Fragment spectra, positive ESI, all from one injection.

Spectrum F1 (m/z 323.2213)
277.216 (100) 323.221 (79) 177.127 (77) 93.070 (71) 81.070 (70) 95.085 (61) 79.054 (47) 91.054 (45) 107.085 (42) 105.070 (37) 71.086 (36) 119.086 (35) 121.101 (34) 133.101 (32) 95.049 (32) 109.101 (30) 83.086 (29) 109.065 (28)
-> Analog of FA 18:3;O; mass difference +27.9949, +CO. Formula C19H30O4, [M+H]+. The scaffold is a hypothesis. Observed at 10.4 min.
Peak assignments: 71.086 C5H11+; 79.054 C6H7+; 81.070 C6H9+; 83.086 C6H11+; 91.054 C7H7+; 93.070 C7H9+; 95.049 C6H7O+; 95.085 C7H11+; 105.070 C8H9+; 107.085 C8H11+; 109.065 C7H9O+; 109.101 C8H13+; 119.086 C9H11+; 121.101 C9H13+; 133.101 C10H13+; 177.127 C12H17O+; 277.216 C18H29O2+ (CH2O2 lost); 323.221 C19H31O4+ precursor

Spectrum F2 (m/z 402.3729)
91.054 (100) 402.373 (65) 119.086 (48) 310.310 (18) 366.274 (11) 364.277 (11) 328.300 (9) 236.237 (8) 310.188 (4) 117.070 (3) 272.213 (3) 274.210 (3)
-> Ion formula C27H48NO+; adduct and structure open. Estimated probability 0.99. Observed at 10.5 min.
Peak assignments: 91.054 C7H7+; 119.086 C9H11+; 236.237 C16H30N+; 310.310 C20H40NO+ (C7H8 lost); 328.300 C23H38N+ (C4H10O lost); 402.373 C27H48NO+ precursor

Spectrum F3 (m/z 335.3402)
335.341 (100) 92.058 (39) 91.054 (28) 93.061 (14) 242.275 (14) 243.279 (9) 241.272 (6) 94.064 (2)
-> Unknown. Observed at 10.8 min.

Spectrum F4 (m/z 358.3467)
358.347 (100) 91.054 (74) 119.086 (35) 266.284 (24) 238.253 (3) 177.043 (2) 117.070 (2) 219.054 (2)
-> Ion formula C25H44N+; adduct and structure open. Likely class: Benzene and substituted derivatives. Estimated probability 0.96. Observed at 11.0 min.
Peak assignments: 91.054 C7H7+; 119.086 C9H11+; 238.253 C16H32N+; 266.284 C18H36N+ (C7H8 lost); 358.347 C25H44N+ precursor

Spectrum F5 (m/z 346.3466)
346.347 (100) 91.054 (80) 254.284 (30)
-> Ion formula C24H44N+; adduct and structure open. Estimated probability 1.00. Observed at 11.1 min.
Chance of each structure: benzyl-dimethyl-pentadecylazanium, CCCCCCCCCCCCCCC[N+](C)(C)Cc1ccccc1 as [M]+ 0.39; N-benzylheptadecan-1-amine, CCCCCCCCCCCCCCCCCNCc1ccccc1 as [M+H]+ 0.10; N-benzyl-N-methylhexadecan-1-amine, CCCCCCCCCCCCCCCCN(C)Cc1ccccc1 as [M+H]+ 0.03; other 0.48
Peak assignments: 91.054 C7H7+; 254.284 C17H36N+ (C7H8 lost); 346.347 C24H44N+ precursor

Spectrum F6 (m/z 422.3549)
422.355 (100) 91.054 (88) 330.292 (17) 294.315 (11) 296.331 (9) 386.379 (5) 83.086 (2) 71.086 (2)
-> Ion formula C27H49ClN+; adduct and structure open. Estimated probability 0.93. Observed at 11.8 min.
Peak assignments: 91.054 C7H7+; 294.315 C20H40N+; 296.331 C20H42N+; 330.292 C20H41ClN+ (C7H8 lost); 386.379 C27H48N+ (HCl lost); 422.355 C27H49ClN+ precursor

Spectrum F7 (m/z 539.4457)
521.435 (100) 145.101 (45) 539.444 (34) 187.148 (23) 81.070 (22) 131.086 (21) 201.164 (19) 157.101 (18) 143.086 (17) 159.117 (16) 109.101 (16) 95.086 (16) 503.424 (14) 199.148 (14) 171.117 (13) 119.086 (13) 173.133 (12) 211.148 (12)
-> Best ion formula, uncertain: C36H59O3+. Estimated probability 0.78. Observed at 12.3 min.
Peak assignments: 81.070 C6H9+; 95.086 C7H11+; 109.101 C8H13+; 119.086 C9H11+; 131.086 C10H11+; 143.086 C11H11+; 145.101 C11H13+; 157.101 C12H13+; 159.117 C12H15+; 171.117 C13H15+; 173.133 C13H17+; 187.148 C14H19+; 199.148 C15H19+; 201.164 C15H21+; 211.148 C16H19+; 503.424 C36H55O+ (2 H2O lost); 521.435 C36H57O2+ (H2O lost); 539.444 C36H59O3+ precursor

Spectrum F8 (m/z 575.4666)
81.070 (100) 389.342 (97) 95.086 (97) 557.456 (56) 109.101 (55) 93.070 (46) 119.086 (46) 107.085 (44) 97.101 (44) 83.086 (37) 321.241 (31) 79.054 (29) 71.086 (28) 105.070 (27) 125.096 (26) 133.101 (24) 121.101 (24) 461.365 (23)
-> Best ion formula, uncertain: C36H63O5+. Another ion of the same compound would help confirm this. Estimated probability 0.78. Observed at 12.3 min.
Peak assignments: 71.086 C5H11+; 79.054 C6H7+; 81.070 C6H9+; 83.086 C6H11+; 93.070 C7H9+; 95.086 C7H11+; 97.101 C7H13+; 105.070 C8H9+; 107.085 C8H11+; 109.101 C8H13+; 119.086 C9H11+; 121.101 C9H13+; 125.096 C8H13O+; 133.101 C10H13+; 321.241 C20H33O3+; 389.342 C26H45O2+; 557.456 C36H61O4+ (H2O lost)

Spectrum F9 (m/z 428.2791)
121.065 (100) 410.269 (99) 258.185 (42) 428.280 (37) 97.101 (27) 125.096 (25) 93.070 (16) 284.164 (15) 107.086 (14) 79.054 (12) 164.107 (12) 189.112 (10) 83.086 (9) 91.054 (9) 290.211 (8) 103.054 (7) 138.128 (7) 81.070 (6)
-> Ion formula C26H38NO4+; adduct and structure open. Estimated probability 1.00. Observed at 12.6 min.
Peak assignments: 79.054 C6H7+; 81.070 C6H9+; 83.086 C6H11+; 91.054 C7H7+; 93.070 C7H9+; 97.101 C7H13+; 103.054 C8H7+; 107.086 C8H11+; 121.065 C8H9O+; 125.096 C8H13O+; 138.128 C9H16N+; 164.107 C10H14NO+; 189.112 C9H17O4+; 258.185 C17H24NO+; 284.164 C18H22NO2+; 290.211 C18H28NO2+; 410.269 C26H36NO3+ (H2O lost); 428.280 C26H38NO4+ precursor

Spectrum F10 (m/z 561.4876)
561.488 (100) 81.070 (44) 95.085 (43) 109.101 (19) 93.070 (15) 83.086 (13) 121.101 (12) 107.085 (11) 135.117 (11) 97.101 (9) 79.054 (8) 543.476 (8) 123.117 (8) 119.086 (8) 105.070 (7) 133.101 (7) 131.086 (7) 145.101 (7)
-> Ion formula C36H65O4+; adduct and structure open. Likely class: Fatty Acyls. Estimated probability 1.00. Observed at 12.8 min.
Peak assignments: 79.054 C6H7+; 81.070 C6H9+; 83.086 C6H11+; 93.070 C7H9+; 95.085 C7H11+; 97.101 C7H13+; 105.070 C8H9+; 107.085 C8H11+; 109.101 C8H13+; 119.086 C9H11+; 121.101 C9H13+; 123.117 C9H15+; 131.086 C10H11+; 133.101 C10H13+; 135.117 C10H15+; 145.101 C11H13+; 543.476 C36H63O3+ (H2O lost); 561.488 C36H65O4+ precursor

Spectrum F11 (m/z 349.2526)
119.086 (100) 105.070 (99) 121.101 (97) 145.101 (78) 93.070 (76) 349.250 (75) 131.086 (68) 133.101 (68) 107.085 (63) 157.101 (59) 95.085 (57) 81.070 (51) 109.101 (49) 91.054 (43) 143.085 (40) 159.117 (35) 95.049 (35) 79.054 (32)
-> Unassigned. Observed at 13.4 min.

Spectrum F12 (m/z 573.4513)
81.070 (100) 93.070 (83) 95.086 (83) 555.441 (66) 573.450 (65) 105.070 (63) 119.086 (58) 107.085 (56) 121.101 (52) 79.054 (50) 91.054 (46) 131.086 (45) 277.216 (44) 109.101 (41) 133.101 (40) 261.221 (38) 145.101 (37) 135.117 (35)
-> Best ion formula, uncertain: C36H61O5+. Estimated probability 0.82. Observed at 13.5 min.
Peak assignments: 79.054 C6H7+; 81.070 C6H9+; 91.054 C7H7+; 93.070 C7H9+; 95.086 C7H11+; 105.070 C8H9+; 107.085 C8H11+; 109.101 C8H13+; 119.086 C9H11+; 121.101 C9H13+; 131.086 C10H11+; 133.101 C10H13+; 135.117 C10H15+; 145.101 C11H13+; 261.221 C18H29O+; 277.216 C18H29O2+; 555.441 C36H59O4+ (H2O lost); 573.450 C36H61O5+ precursor

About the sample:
Species: Solanum lycopersicum
MS platform: Q Exactive
Sample metadata: material: Seedling; time: 48h; method: Scherzo column, positive ESI, Q Exactive; extract: methanol-water (1:1)
Dataset: Tomato Endophyte Positive Mode
